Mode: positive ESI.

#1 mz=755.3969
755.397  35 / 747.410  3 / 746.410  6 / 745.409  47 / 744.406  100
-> Unassigned.

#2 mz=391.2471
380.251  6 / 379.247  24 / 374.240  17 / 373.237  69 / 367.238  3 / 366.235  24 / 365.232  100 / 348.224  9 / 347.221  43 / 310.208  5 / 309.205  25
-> Best ion formula, uncertain: C23H35O5+.

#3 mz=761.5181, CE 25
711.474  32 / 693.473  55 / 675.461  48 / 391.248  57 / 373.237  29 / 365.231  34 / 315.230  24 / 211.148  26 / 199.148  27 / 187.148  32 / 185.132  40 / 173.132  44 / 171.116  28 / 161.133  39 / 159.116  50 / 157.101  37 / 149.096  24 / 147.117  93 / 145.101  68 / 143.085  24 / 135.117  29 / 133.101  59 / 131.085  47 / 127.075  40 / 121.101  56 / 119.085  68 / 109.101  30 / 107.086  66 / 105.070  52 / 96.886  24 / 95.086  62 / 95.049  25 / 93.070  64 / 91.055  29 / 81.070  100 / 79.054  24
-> The ion is C44H73O10+.

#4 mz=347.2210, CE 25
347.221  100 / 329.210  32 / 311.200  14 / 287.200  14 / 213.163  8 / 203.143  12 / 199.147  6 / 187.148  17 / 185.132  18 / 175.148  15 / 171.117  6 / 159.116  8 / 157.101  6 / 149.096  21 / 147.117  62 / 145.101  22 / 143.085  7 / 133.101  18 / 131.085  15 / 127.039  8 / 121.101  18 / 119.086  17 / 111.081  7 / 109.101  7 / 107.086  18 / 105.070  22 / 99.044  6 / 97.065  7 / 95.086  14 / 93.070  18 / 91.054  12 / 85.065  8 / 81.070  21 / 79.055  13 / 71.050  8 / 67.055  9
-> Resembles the [M+H-2H2O]+ spectrum of a known compound (CC1CCC2(CO)C(C(=O)O)=CCCC2C1(C)CCC(CO)CCO, m/z 319.2268); the precursor differs by +CO. Ion formula C21H31O4+. Treat the relationship as a lead only. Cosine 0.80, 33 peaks. May be an in-source fragment of scan 2.

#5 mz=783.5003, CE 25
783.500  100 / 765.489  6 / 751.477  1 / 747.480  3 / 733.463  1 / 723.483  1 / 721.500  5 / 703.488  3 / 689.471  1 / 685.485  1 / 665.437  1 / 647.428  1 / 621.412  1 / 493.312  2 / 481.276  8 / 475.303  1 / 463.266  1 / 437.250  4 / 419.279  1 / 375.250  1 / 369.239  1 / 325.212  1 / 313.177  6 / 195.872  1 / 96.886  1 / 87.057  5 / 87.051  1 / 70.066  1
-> C44H72NaO10+; most likely C44H72O10 as [M+Na]+. No structure assigned.

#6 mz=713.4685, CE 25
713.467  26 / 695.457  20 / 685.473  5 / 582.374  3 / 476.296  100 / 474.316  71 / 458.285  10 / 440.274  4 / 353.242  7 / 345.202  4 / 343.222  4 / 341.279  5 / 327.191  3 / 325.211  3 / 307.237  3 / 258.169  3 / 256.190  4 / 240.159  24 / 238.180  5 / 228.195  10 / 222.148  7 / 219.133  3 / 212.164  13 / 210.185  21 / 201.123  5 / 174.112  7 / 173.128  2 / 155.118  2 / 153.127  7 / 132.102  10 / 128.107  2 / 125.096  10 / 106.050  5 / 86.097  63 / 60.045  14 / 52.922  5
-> C36H65N4O10+; most likely C36H64N4O10 as [M+H]+. No structure assigned. Class: Peptidomimetics.
Possible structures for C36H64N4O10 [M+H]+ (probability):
- Icosalide A1, CCCCCCCC1CC(=O)NC(CO)C(=O)NC(CC(C)C)C(=O)OC(CCCCC)CC(=O)NC(CC(C)C)C(=O)NC(CO)C(=O)O1 (15%)
- not listed (85%)

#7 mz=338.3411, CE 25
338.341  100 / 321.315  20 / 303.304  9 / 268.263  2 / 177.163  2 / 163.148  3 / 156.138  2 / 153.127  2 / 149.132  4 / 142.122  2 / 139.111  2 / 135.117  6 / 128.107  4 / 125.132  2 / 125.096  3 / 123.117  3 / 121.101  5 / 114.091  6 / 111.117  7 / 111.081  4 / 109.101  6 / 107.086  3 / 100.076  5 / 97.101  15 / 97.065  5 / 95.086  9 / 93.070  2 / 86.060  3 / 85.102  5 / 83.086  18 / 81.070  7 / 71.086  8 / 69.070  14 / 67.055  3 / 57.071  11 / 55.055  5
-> The ion is C22H44NO+. Possibly formed in the source.

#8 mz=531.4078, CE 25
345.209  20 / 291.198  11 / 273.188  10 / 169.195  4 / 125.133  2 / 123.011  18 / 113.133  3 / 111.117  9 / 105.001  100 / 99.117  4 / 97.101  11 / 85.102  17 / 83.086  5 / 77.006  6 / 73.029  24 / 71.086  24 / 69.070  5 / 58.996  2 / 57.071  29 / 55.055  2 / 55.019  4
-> C30H58O5S, [M+H]+: CCCCCCCCCCCCOC(=O)CCSCCC(=O)OCCCCCCC(O)CCCCC or an isomer (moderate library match). Chain isomers are possible. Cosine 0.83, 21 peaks.

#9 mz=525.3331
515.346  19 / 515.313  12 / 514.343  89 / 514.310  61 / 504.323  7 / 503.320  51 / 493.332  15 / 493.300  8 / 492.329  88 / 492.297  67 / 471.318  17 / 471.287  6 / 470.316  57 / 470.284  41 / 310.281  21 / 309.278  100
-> No annotation.

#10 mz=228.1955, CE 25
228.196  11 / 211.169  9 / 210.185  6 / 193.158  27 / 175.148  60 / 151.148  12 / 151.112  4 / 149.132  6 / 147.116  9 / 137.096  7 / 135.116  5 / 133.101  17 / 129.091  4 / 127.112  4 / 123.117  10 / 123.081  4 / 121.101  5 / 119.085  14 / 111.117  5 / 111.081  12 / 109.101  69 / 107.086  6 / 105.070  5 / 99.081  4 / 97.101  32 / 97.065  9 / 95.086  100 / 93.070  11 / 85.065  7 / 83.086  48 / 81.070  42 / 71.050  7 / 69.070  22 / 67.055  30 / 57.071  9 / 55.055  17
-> The ion is C13H26NO2+. Class: Fatty Acyls.

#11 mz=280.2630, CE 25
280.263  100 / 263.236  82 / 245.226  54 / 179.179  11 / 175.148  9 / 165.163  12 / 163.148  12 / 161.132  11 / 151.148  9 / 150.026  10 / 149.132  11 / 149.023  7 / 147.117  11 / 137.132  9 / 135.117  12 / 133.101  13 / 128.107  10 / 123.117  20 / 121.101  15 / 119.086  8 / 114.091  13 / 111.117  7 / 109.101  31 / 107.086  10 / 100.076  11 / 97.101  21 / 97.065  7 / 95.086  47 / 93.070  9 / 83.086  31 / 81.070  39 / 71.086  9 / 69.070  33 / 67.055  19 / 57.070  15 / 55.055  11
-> The ion is C18H34NO+.

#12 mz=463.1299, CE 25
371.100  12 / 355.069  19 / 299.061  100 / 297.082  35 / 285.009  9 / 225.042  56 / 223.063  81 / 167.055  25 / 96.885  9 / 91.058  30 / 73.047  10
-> The ion is C23H22F3N2O3S+.

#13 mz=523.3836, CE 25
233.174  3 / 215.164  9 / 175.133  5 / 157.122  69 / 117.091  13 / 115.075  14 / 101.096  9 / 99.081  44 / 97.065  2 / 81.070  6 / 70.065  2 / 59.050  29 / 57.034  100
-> The ion is C27H55O9+. Class: Organooxygen compounds.

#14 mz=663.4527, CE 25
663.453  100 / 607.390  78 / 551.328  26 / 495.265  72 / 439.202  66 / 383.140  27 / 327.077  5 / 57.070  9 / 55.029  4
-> C42H63O4P, [M+H]+: Tris(2,4-di-tert-butylphenyl)phosphate or an isomer (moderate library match). CC(C)(C)c1ccc(OP(=O)(Oc2ccc(C(C)(C)C)cc2C(C)(C)C)Oc2ccc(C(C)(C)C)cc2C(C)(C)C)c(C(C)(C)C)c1. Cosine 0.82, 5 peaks.

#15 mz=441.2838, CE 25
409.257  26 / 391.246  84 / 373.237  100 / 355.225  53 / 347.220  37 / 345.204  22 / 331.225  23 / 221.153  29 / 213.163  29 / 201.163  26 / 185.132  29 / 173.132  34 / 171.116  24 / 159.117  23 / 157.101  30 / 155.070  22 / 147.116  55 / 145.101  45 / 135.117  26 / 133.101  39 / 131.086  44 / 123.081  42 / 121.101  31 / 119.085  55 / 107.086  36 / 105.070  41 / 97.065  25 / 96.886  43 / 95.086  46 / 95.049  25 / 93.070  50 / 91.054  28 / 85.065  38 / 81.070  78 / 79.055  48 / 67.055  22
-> The ion is C24H41O7+.

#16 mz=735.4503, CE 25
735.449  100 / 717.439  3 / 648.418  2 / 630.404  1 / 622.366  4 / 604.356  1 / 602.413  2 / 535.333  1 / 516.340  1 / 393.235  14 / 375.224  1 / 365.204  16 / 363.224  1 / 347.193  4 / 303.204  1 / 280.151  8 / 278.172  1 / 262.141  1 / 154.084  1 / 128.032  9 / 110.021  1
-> C36H64N4NaO10+; most likely C36H64N4O10 as [M+Na]+. No structure assigned. Class: Peptidomimetics.

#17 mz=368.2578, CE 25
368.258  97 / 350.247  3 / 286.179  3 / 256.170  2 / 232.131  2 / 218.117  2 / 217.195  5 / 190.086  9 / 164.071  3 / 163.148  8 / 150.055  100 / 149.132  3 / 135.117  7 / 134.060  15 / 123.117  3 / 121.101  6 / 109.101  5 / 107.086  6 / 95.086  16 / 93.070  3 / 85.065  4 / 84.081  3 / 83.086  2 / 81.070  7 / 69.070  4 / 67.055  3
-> The ion is C24H34NO2+.

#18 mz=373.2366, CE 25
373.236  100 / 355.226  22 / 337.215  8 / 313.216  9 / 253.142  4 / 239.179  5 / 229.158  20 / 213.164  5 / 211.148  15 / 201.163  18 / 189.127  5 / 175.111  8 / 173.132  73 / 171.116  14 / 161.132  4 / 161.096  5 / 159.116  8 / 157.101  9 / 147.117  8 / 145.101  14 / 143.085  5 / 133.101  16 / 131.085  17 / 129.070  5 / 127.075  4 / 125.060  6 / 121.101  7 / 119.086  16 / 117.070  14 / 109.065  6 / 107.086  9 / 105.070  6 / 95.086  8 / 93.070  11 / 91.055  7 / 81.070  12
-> The ion is C23H33O4+.

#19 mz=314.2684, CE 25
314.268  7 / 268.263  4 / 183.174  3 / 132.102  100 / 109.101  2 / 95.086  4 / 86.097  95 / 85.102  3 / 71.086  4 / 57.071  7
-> C18H36NO3+; most likely C18H35NO3 as [M+H]+. No structure assigned.
Possible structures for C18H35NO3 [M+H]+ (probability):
- 2-(dodecanoylamino)-4-methylpentanoic acid, CCCCCCCCCCCC(=O)NC(CC(C)C)C(=O)O (30%)
- not listed (70%)

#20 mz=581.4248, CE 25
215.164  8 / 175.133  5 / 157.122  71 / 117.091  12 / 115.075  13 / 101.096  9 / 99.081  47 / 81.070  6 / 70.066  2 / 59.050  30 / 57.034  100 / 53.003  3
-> The ion is C30H61O10+. Class: Organooxygen compounds.

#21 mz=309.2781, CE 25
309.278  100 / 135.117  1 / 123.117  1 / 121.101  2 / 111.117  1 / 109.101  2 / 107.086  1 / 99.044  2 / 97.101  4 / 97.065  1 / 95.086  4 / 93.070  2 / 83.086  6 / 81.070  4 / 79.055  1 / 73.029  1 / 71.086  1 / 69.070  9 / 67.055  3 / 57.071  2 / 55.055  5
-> The ion is C20H37O2+.
